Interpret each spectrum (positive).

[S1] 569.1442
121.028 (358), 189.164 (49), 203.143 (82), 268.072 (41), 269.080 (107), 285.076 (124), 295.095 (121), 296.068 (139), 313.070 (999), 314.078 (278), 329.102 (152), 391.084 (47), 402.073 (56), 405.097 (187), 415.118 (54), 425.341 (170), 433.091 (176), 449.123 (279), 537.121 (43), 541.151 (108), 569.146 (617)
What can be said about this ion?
Unassigned. It comes off at 10.1 min.

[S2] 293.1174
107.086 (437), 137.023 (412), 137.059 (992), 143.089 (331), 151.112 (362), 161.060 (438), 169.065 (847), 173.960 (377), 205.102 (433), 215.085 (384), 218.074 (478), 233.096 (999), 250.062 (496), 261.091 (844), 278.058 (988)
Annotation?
Composition C19H17O3+; not identified further. It comes off at 10.1 min.
Peak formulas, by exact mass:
261.091 C18H13O2+ (loss of CH4O)
250.062 C16H10O3+•
233.096 C17H13O+ (loss of C2H4O2)
215.085 C17H11+ (loss of C2H6O3)
169.065 C12H9O+ (loss of C7H8O2)
161.060 C10H9O2+ (loss of C9H8O)
137.059 C8H9O2+ (loss of C11H8O)
137.023 C7H5O3+ (loss of C12H12)
107.086 C8H11+ (loss of C11H6O3)

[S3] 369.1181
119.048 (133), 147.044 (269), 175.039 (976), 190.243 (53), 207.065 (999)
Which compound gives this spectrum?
Composition C17H21O9+; not identified further. Class: Cinnamic acids and derivatives. It comes off at 10.2 min.
Peak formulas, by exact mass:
207.065 C11H11O4+ (loss of C6H10O5)
175.039 C10H7O3+ (loss of C7H14O6)
147.044 C9H7O2+
119.048 C8H7O+

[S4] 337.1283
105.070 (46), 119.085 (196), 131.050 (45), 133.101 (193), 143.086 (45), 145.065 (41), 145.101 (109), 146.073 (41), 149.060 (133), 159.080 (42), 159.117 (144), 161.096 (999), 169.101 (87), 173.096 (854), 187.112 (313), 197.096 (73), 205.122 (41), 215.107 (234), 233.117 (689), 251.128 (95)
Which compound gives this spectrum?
Ion C17H21O7+, likely [M+H]+ of C17H20O7; structure open. It comes off at 10.2 min.
Peak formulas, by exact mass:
233.117 C14H17O3+ (loss of C3H4O4)
215.107 C14H15O2+ (loss of C3H6O5)
205.122 C13H17O2+ (loss of C4H4O5)
197.096 C14H13O+ (loss of C3H8O6)
187.112 C13H15O+ (loss of C4H6O6)
173.096 C12H13O+ (loss of C5H8O6)
169.101 C13H13+ (loss of C4H8O7)
161.096 C11H13O+ (loss of C6H8O6)
159.117 C12H15+ (loss of C5H6O7)
159.080 C11H11O+ (loss of C6H10O6)
149.060 C9H9O2+ (loss of C8H12O5)
145.101 C11H13+ (loss of C6H8O7)
145.065 C10H9O+ (loss of C7H12O6)
143.086 C11H11+ (loss of C6H10O7)
133.101 C10H13+
119.085 C9H11+
105.070 C8H9+

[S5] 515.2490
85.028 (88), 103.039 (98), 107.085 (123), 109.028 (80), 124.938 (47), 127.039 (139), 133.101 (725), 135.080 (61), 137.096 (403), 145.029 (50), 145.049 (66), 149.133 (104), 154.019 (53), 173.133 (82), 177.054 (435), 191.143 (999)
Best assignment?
Composition C25H39O11+; not identified further. It comes off at 10.2 min.
Peak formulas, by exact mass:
191.143 C13H19O+
177.054 C10H9O3+
173.133 C13H17+
149.133 C11H17+
145.049 C6H9O4+
145.029 C9H5O2+
137.096 C9H13O+
135.080 C9H11O+
133.101 C10H13+
127.039 C6H7O3+
109.028 C6H5O2+
107.085 C8H11+
103.039 C4H7O3+
85.028 C4H5O2+

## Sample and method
Sample origin: Sorghum bicolor
Mass spectrometer: Orbitrap Fusion
This injection: strain: accession PI56; method: HSS T3 reversed-phase LC, positive ESI, Orbitrap Fusion; material: root
Project: Sorghum Root Metabolomics
Keywords: Sorghum, root, plant
Repository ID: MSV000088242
